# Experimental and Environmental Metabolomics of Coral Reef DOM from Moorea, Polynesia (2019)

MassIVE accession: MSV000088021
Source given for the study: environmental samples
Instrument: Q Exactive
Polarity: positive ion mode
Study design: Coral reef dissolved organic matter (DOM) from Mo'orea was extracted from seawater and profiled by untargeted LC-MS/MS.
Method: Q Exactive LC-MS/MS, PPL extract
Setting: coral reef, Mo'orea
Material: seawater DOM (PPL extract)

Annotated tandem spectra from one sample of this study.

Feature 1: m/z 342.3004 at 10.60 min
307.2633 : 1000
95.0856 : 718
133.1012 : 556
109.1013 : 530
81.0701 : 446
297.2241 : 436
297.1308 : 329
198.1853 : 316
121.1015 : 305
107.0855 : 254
Ion formula C20H40NO3+; adduct and structure open. (p = 0.96).
Peak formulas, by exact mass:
- m/z 307.2633 C20H35O2+ (H2O + NH3 lost)
- m/z 198.1853 C12H24NO+
- m/z 133.1012 C10H13+
- m/z 121.1015 C9H13+
- m/z 109.1013 C8H13+
- m/z 107.0855 C8H11+
- m/z 95.0856 C7H11+
- m/z 81.0701 C6H9+

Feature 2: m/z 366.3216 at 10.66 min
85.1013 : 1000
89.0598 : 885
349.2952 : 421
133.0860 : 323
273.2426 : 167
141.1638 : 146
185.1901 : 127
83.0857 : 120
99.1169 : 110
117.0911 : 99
Likely formula C19H40O5 ([M+NH4]+, ion C19H44NO5+). Class: Organooxygen compounds. (p = 0.99).
Peak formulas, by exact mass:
- m/z 349.2952 C19H41O5+ (NH3 lost)
- m/z 273.2426 C16H33O3+ (C3H11NO2 lost)
- m/z 185.1901 C12H25O+
- m/z 141.1638 C10H21+
- m/z 117.0911 C6H13O2+
- m/z 99.1169 C7H15+
- m/z 85.1013 C6H13+
- m/z 83.0857 C6H11+

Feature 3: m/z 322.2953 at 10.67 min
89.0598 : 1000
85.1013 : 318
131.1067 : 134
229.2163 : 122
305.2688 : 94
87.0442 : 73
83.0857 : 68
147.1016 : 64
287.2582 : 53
Likely formula C17H36O4 ([M+NH4]+, ion C17H40NO4+). Class: Organooxygen compounds. (p = 0.99).
Ranked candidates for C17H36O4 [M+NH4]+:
- CCCCCCCCCCOCCOCCOCC(C)O (in silico): 0.16
- other: 0.84
Peak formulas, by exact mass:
- m/z 305.2688 C17H37O4+ (NH3 lost)
- m/z 287.2582 C17H35O3+ (H2O + NH3 lost)
- m/z 229.2163 C14H29O2+ (C3H11NO2 lost)
- m/z 147.1016 C7H15O3+
- m/z 131.1067 C7H15O2+
- m/z 87.0442 C4H7O2+
- m/z 85.1013 C6H13+
- m/z 83.0857 C6H11+

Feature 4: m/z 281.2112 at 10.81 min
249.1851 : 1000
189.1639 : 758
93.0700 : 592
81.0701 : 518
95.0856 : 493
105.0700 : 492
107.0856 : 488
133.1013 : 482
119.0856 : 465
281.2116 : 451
Ion formula C17H29O3+; adduct and structure open. (p = 1.00).
Peak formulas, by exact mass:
- m/z 281.2116 C17H29O3+ (precursor)
- m/z 249.1851 C16H25O2+ (CH4O lost)
- m/z 189.1639 C14H21+ (C3H8O3 lost)
- m/z 133.1013 C10H13+
- m/z 119.0856 C9H11+
- m/z 107.0856 C8H11+
- m/z 105.0700 C8H9+
- m/z 95.0856 C7H11+
- m/z 93.0700 C7H9+
- m/z 81.0701 C6H9+

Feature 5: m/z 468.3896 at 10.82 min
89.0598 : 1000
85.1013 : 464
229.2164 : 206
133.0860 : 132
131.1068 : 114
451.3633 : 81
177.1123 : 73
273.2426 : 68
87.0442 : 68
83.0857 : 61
Likely formula C24H50O7 ([M+NH4]+, ion C24H54NO7+). (p = 0.99).
Peak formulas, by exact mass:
- m/z 451.3633 C24H51O7+ (NH3 lost)
- m/z 229.2164 C14H29O2+
- m/z 131.1068 C7H15O2+
- m/z 87.0442 C4H7O2+
- m/z 85.1013 C6H13+
- m/z 83.0857 C6H11+
